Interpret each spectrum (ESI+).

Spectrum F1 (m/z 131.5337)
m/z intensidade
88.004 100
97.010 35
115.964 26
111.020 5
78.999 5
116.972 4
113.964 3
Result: Unassigned. Elutes at 9.2 min.

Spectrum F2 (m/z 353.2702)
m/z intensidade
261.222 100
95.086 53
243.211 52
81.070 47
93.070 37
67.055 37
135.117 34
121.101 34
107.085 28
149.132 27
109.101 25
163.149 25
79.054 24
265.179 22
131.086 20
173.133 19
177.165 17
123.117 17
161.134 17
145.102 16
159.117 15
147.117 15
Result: Composition C21H37O4+; not identified further. Likely class: Fatty Acyls. Elutes at 9.2 min.
Annotated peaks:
67.055: C5H7+
79.054: C6H7+
81.070: C6H9+
93.070: C7H9+
95.086: C7H11+
107.085: C8H11+
109.101: C8H13+
121.101: C9H13+
123.117: C9H15+
131.086: C10H11+
135.117: C10H15+
145.102: C11H13+
147.117: C11H15+
149.132: C11H17+
159.117: C12H15+
161.134: C12H17+
163.149: C12H19+
173.133: C13H17+
177.165: C13H21+
243.211: C18H27+
261.222: C18H29O+ loss of C3H8O3

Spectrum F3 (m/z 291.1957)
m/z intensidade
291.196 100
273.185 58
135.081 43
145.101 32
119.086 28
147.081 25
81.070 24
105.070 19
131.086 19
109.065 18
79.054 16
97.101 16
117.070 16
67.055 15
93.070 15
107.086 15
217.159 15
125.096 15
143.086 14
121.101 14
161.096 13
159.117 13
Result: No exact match. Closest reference: FA 18:2;O3 ([M+H-2H2O]+ 293.2111), shifted by -2.0157 (-H2). Ion formula C18H27O3+. The scaffold is a hypothesis. Elutes at 9.2 min.
Annotated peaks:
67.055: C5H7+
79.054: C6H7+
81.070: C6H9+
93.070: C7H9+
97.101: C7H13+
105.070: C8H9+
107.086: C8H11+
109.065: C7H9O+
117.070: C9H9+
119.086: C9H11+
121.101: C9H13+
125.096: C8H13O+
131.086: C10H11+
135.081: C9H11O+
143.086: C11H11+
145.101: C11H13+
147.081: C10H11O+
159.117: C12H15+
161.096: C11H13O+
273.185: C18H25O2+ loss of H2O
291.196: C18H27O3+ precursor

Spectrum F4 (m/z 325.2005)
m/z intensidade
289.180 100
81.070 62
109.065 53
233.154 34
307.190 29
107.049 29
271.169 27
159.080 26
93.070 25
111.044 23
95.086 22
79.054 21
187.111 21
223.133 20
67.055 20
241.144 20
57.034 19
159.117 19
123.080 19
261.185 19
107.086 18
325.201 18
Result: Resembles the [M+H-H2O]+ spectrum of FA 18:2;O3 (m/z 311.2217); the precursor differs by +O -H2. Ion formula C18H29O5+. The scaffold is a hypothesis. Elutes at 9.2 min.
Annotated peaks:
67.055: C5H7+
79.054: C6H7+
81.070: C6H9+
93.070: C7H9+
95.086: C7H11+
107.049: C7H7O+
107.086: C8H11+
109.065: C7H9O+
111.044: C6H7O2+
123.080: C8H11O+
159.080: C11H11O+
159.117: C12H15+
271.169: C18H23O2+ loss of 3 H2O
289.180: C18H25O3+ loss of 2 H2O
307.190: C18H27O4+ loss of H2O
325.201: C18H29O5+ precursor

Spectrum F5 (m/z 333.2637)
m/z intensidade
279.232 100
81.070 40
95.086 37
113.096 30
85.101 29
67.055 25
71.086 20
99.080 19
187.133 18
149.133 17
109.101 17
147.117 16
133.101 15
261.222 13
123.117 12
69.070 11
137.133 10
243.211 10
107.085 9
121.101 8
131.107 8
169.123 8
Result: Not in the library, but it fragments like FA 18:1;O2 offset by +18.0106 = +H2O. That gives C18H37O5+. Suggests water added: a hydrated form, or a less dehydrated ion of the same compound. Elutes at 8.9 min.
Annotated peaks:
67.055: C5H7+
69.070: C5H9+
71.086: C5H11+
81.070: C6H9+
85.101: C6H13+
95.086: C7H11+
99.080: C6H11O+
107.085: C8H11+
109.101: C8H13+
113.096: C7H13O+
121.101: C9H13+
123.117: C9H15+
131.107: C7H15O2+
133.101: C10H13+
137.133: C10H17+
147.117: C11H15+
149.133: C11H17+
169.123: C10H17O2+
187.133: C10H19O3+
243.211: C18H27+ loss of H10O5
261.222: C18H29O+ loss of H8O4
279.232: C18H31O2+ loss of 3 H2O

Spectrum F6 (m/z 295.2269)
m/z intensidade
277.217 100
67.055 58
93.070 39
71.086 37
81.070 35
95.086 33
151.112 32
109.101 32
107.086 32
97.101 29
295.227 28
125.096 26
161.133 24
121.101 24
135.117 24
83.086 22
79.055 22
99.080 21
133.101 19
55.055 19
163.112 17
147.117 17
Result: Composition C18H31O3+; not identified further. Likely class: Fatty Acyls. Elutes at 9.2 min.
Annotated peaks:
55.055: C4H7+
67.055: C5H7+
71.086: C5H11+
79.055: C6H7+
81.070: C6H9+
83.086: C6H11+
93.070: C7H9+
95.086: C7H11+
97.101: C7H13+
99.080: C6H11O+
107.086: C8H11+
109.101: C8H13+
121.101: C9H13+
125.096: C8H13O+
133.101: C10H13+
135.117: C10H15+
147.117: C11H15+
151.112: C10H15O+
161.133: C12H17+
163.112: C11H15O+
277.217: C18H29O2+ loss of H2O
295.227: C18H31O3+ precursor

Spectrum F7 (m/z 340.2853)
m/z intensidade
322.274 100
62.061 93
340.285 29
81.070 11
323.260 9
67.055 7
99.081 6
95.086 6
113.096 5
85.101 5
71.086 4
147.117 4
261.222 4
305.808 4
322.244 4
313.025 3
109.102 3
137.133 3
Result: Composition C20H38NO3+; not identified further. Elutes at 9.0 min.
Annotated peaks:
62.061: C2H8NO+
67.055: C5H7+
71.086: C5H11+
81.070: C6H9+
85.101: C6H13+
95.086: C7H11+
99.081: C6H11O+
113.096: C7H13O+
147.117: C11H15+
322.274: C20H36NO2+ loss of H2O
340.285: C20H38NO3+ precursor

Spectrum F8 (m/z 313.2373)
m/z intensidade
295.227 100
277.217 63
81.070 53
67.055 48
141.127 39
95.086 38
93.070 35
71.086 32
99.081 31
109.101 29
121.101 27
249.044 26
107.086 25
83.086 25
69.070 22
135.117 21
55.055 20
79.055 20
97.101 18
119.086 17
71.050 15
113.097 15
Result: Level 3: related to FA 18:3;O, with +H2O (+18.0106 Da). Ion formula C18H33O4+. Reads as water added: a hydrated form, or a less dehydrated ion of the same compound. The formula is firmer than the structure. Elutes at 9.2 min.
Annotated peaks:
55.055: C4H7+
67.055: C5H7+
69.070: C5H9+
71.050: C4H7O+
71.086: C5H11+
79.055: C6H7+
81.070: C6H9+
83.086: C6H11+
93.070: C7H9+
95.086: C7H11+
97.101: C7H13+
99.081: C6H11O+
107.086: C8H11+
109.101: C8H13+
113.097: C7H13O+
119.086: C9H11+
121.101: C9H13+
135.117: C10H15+
141.127: C9H17O+
277.217: C18H29O2+ loss of 2 H2O
295.227: C18H31O3+ loss of H2O

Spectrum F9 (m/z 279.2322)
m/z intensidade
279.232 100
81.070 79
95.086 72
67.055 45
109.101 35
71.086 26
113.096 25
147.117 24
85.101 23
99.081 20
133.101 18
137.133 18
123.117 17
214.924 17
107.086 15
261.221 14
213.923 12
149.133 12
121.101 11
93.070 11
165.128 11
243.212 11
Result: Composition C18H31O2+; not identified further. Likely class: Fatty Acyls. Possibly formed in the source. Co-elutes with F5, which gives this ion as a fragment: possibly formed in the source. Elutes at 8.9 min.
Annotated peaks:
67.055: C5H7+
71.086: C5H11+
81.070: C6H9+
85.101: C6H13+
93.070: C7H9+
95.086: C7H11+
99.081: C6H11O+
107.086: C8H11+
109.101: C8H13+
113.096: C7H13O+
121.101: C9H13+
123.117: C9H15+
133.101: C10H13+
137.133: C10H17+
147.117: C11H15+
149.133: C11H17+
165.128: C11H17O+
243.212: C18H27+ loss of 2 H2O
261.221: C18H29O+ loss of H2O
279.232: C18H31O2+ precursor

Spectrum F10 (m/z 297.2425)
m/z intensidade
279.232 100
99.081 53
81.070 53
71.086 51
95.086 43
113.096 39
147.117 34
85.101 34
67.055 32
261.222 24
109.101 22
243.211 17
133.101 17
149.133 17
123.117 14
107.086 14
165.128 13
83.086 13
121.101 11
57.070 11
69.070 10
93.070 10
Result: Composition C18H33O3+; not identified further. Elutes at 8.9 min.
Annotated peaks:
57.070: C4H9+
67.055: C5H7+
69.070: C5H9+
71.086: C5H11+
81.070: C6H9+
83.086: C6H11+
85.101: C6H13+
93.070: C7H9+
95.086: C7H11+
99.081: C6H11O+
107.086: C8H11+
109.101: C8H13+
113.096: C7H13O+
121.101: C9H13+
123.117: C9H15+
133.101: C10H13+
147.117: C11H15+
149.133: C11H17+
165.128: C11H17O+
243.211: C18H27+ loss of 3 H2O
261.222: C18H29O+ loss of 2 H2O
279.232: C18H31O2+ loss of H2O

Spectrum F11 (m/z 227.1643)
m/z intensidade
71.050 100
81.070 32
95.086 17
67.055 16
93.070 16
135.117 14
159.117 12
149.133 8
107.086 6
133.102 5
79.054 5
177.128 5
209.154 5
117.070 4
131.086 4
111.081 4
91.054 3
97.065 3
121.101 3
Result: Composition C13H23O3+; not identified further. Likely class: Fatty Acyls. Elutes at 9.2 min.
Annotated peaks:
67.055: C5H7+
71.050: C4H7O+
79.054: C6H7+
81.070: C6H9+
93.070: C7H9+
95.086: C7H11+
107.086: C8H11+
117.070: C9H9+
131.086: C10H11+ loss of C3H12O3
133.102: C10H13+ loss of C3H10O3
135.117: C10H15+ loss of C3H8O3
149.133: C11H17+ loss of C2H6O3
159.117: C12H15+ loss of CH8O3
177.128: C12H17O+ loss of CH6O2
209.154: C13H21O2+ loss of H2O

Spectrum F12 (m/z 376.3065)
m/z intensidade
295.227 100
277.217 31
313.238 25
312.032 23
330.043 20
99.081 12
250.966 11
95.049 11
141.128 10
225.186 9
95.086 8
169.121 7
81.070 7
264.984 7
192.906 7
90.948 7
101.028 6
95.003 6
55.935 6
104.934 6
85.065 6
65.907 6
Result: Ion C20H42NO5+, likely [M+NH4]+ of C20H38O5; structure open. Likely class: Fatty Acyls. Elutes at 9.1 min.
Annotated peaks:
81.070: C6H9+
85.065: C5H9O+
95.049: C6H7O+
95.086: C7H11+
99.081: C6H11O+
141.128: C9H17O+
277.217: C18H29O2+ loss of C2H13NO3
295.227: C18H31O3+ loss of C2H11NO2
313.238: C18H33O4+ loss of C2H9NO
Candidates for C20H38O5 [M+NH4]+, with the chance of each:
8% 9,13-dihydroxy-12-ethoxy-10-octadecenoic acid, CCCCCC(O)C(C=CC(O)CCCCCCCC(=O)O)OCC
5% 9-ethoxy-12,13-dihydroxyoctadec-10-enoic acid, CCCCCC(O)C(O)C=CC(CCCCCCCC(=O)O)OCC
4% 9,13-Dihydroxy-10-ethoxy-11-octadecenoic acid, CCCCCC(O)C=CC(OCC)C(O)CCCCCCCC(=O)O
4% 13-ethoxy-9,10-dihydroxyoctadec-11-enoic acid, CCCCCC(C=CC(O)C(O)CCCCCCCC(=O)O)OCC
79% none of these

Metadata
MS platform: Q Exactive
Method: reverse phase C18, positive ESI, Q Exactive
Extract: methanol-water 1:1
Material: Burger
Project: Burger ingredients common human diet
